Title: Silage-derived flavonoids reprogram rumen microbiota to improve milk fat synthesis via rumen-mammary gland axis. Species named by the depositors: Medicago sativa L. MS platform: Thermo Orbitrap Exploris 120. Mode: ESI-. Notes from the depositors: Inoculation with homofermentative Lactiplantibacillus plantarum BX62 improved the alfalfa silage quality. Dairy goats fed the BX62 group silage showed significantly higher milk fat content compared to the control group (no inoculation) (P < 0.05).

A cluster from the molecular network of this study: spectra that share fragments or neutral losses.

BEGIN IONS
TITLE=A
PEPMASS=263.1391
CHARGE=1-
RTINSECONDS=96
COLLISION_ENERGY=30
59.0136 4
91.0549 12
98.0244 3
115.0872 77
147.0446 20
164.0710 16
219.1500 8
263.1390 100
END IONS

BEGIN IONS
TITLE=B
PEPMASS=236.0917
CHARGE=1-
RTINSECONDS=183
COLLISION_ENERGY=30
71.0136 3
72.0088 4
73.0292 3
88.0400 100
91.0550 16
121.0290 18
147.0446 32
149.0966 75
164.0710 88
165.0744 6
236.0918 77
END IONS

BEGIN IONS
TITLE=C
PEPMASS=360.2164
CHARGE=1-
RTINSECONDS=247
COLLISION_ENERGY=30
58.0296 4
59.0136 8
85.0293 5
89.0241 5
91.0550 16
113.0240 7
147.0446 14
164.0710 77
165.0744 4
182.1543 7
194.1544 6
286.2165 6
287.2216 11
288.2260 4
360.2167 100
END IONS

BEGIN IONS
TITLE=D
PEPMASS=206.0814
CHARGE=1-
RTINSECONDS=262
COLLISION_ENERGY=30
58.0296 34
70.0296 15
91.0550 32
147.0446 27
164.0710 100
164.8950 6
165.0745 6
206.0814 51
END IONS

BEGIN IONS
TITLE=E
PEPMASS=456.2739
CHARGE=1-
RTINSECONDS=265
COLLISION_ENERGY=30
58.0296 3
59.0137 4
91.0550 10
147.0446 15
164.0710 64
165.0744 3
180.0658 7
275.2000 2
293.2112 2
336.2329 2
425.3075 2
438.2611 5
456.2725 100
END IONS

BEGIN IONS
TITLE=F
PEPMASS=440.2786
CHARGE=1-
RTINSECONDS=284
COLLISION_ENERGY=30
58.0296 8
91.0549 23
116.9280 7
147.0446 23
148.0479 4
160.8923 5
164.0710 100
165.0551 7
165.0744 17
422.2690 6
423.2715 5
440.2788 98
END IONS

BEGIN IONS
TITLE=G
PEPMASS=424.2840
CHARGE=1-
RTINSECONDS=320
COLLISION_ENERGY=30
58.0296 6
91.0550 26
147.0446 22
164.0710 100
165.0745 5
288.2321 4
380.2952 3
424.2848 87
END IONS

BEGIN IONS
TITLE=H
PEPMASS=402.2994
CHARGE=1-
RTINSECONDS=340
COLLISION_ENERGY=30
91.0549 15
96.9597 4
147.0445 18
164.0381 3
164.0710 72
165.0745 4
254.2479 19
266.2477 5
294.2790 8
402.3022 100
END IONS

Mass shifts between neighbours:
G = D +C16H26 (218.2026)
H = D +C14H28 (196.2180)
F = D +C16H26O (234.1972)
B = D +CH2O (30.0103)
E = D +C16H26O2 (250.1925)
A = D +C3H7N (57.0577)
C = D +C10H18O (154.1350)

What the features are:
D: [M-H]- of N-acetylphenylalanine (C11H13NO3); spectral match. C(C)(=O)NC(Cc1ccccc1)C(=O)O. Class: Organic acids and derivatives / Carboxylic acids and derivatives.
G: Fragments: 164.0710 C9H10NO2-, 147.0446 C9H7O2-, 91.0550 C7H7-. Ion formula C27H38NO3-; adduct and structure open. Class: Carboxylic acids and derivatives. Estimated probability 1.00.
H: Level 3: C25H41NO3 | [M-H]- | FA 16:0 amide of phenylalanine or isomer. The spectrum gives chain length, not branching or attachment site. Compound class: N-acyl amide.
F: Assigned ions: 422.2690 C27H36NO3-, 165.0551 C9H9O3-, 164.0710 C9H10NO2-, 147.0446 C9H7O2-, 91.0549 C7H7-, 58.0296 C2H4NO-. C27H38NO4-; most likely C27H39NO4 as [M-H]-. No structure assigned. Class: Carboxylic acids and derivatives. Estimated probability 0.98.
B: Tentative: N-lactoyl-phenylalanine (C12H15NO4, [M-H]-), c1cccc(CC(NC(=O)C(C)O)C(=O)O)c1, or a close isomer. Class: Carboxylic acids and derivatives.
E: C27H38NO5-; most likely C27H39NO5 as [M-H]-. No structure assigned. Class: Carboxylic acids and derivatives.
A: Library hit: Valylphenylalanine; C14H20N2O3; [M-H]-; CC(C)C(N)C(=O)NC(Cc1ccccc1)C(=O)O. Compound class: Organic acids and derivatives > Carboxylic acids and derivatives.
C: C21H30NO4-; most likely C21H31NO4 as [M-H]-. No structure assigned. Class: Carboxylic acids and derivatives.
